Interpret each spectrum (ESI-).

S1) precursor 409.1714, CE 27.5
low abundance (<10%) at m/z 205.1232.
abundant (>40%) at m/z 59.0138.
Ion formula probably C17H29O11-. Confidence 0.73.

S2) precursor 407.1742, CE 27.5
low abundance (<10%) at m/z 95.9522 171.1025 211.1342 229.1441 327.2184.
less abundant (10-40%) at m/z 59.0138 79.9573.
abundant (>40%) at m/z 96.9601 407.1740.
Ion C18H31O8S-, likely [M-H]- of C18H32O8S; structure open. Confidence 0.99.

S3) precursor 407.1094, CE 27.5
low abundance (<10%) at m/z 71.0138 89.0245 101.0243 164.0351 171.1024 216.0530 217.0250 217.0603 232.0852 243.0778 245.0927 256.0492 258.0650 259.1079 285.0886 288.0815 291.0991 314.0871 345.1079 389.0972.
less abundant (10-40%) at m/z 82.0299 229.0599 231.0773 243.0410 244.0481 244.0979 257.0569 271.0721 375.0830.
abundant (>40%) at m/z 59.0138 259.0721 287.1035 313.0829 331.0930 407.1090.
Ion C18H19N2O9-, likely [M-H]- of C18H20N2O9; structure open. Confidence 0.93.

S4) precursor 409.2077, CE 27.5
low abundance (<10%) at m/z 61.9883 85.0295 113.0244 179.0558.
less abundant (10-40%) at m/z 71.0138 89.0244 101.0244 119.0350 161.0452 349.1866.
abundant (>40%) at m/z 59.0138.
Main product ions: 89.0244 C3H5O3-, 59.0138 C2H3O2-. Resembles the [M+CH3COO]- spectrum of 2-(hydroxymethyl)-6-[[(1R,4S)-2,2,4-trimethyl-3-oxabicyclo[2.2.2]octan-5-yl]oxy]oxane-3,4,5-triol (CC1(C)OC2(C)CCC1CC2OC1OC(CO)C(O)C(O)C1O, m/z 391.1974); the precursor differs by +H2O. (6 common, 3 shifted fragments) That gives C18H33O10-. The formula is firmer than the structure.

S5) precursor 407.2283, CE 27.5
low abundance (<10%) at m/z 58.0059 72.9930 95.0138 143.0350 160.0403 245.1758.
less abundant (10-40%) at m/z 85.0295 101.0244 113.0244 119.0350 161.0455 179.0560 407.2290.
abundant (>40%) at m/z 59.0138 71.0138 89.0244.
Assigned ions: 119.0350 C4H7O4-, 113.0244 C5H5O3-, 101.0244 C4H5O3-, 89.0244 C3H5O3-, 71.0138 C3H3O2-, 59.0138 C2H3O2-. Composition C19H35O9-; not identified further. Confidence 1.00.

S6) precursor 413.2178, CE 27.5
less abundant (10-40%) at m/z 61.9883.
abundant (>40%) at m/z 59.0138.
Composition C21H33O8-; not identified further. Confidence 1.00.

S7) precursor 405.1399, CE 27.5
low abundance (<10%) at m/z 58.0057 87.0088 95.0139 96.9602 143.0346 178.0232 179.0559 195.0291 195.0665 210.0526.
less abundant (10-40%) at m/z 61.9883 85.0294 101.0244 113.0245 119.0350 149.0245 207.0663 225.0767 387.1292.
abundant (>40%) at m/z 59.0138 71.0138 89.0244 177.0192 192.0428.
Composition C17H25O11-; not identified further. Confidence 1.00.

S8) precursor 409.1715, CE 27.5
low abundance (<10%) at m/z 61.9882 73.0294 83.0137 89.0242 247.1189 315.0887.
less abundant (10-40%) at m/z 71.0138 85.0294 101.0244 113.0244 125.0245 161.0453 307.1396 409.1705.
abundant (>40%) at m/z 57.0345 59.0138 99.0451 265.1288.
Composition C17H29O11-; not identified further. Confidence 1.00.

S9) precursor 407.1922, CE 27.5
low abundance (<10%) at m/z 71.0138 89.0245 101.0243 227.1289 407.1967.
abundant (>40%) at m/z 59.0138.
Main product ions: 227.1289 C12H19O4-, 71.0138 C3H3O2-, 59.0138 C2H3O2-. Composition C18H31O10-; not identified further. Confidence 1.00.

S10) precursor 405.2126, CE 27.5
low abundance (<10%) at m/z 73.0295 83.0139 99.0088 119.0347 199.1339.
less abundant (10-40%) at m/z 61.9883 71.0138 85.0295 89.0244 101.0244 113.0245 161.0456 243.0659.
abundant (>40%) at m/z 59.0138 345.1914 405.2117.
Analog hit: a known compound | CC(O)C=CC1C(C)C(OC2OC(CO)C(O)C(O)C2O)C(O)CC1(C)C | [M+CH3COO]- | delta -44.0262 | -C2H4O. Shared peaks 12, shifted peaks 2. Likely C17H30O7, observed as [M+CH3COO]-. The scaffold is a hypothesis.

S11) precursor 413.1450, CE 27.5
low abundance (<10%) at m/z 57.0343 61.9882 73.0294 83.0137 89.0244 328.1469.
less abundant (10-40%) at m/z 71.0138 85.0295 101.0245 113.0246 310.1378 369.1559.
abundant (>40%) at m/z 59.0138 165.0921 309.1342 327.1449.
Ion C19H25O10-, likely [M-H]- of C19H26O10; structure open. Confidence 0.99.
Ranked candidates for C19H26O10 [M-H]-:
  CC(CCc1ccc(O)cc1)OC1OC(COC(=O)CC(=O)O)C(O)C(O)C1O (in silico) (0.13)
  not listed (0.87)

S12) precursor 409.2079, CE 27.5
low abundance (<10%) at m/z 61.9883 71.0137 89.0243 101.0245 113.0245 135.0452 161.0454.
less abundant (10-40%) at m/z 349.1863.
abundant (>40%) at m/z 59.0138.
Composition C18H33O10-; not identified further. Confidence 0.99.

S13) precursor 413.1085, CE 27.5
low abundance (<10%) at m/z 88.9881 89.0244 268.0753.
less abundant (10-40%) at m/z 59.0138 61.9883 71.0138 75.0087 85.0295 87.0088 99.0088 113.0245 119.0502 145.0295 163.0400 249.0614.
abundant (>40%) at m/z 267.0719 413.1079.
Composition C18H21O11-; not identified further. Confidence 1.00.

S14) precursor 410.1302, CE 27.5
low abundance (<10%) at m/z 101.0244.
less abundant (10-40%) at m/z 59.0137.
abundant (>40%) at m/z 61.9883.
The ion is best explained as C15H24NO12-.

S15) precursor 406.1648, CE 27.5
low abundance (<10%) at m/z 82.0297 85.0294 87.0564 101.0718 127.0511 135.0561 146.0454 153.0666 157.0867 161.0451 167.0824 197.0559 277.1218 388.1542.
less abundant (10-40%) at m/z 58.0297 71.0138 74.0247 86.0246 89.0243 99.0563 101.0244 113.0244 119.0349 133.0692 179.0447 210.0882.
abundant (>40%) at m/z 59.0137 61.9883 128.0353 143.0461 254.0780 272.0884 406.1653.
Composition C16H28N3O7S-; not identified further. Confidence 1.00.

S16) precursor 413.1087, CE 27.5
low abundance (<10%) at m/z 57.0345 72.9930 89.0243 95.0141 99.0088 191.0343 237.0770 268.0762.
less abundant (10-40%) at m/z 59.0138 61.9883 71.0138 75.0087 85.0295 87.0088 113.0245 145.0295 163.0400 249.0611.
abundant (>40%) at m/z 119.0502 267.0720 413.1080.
Composition C18H21O11-; not identified further. Confidence 1.00.

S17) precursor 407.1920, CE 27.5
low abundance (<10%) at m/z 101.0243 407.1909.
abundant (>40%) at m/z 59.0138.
Fragment formulas: 101.0243 C4H5O3-, 59.0138 C2H3O2-. Composition C18H31O10-; not identified further. Confidence 0.99.

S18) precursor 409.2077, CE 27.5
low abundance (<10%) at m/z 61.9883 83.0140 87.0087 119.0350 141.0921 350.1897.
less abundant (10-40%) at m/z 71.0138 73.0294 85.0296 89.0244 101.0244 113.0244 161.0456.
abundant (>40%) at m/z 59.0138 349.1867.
Composition C18H33O10-; not identified further. Confidence 0.99.

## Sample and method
Organism listed for the study: Robinia pseudoacacia
Acquired on: Q Exactive
Study: Reference metabolome of Robinia pseudoacacia, several tissues, redundant spectra removed
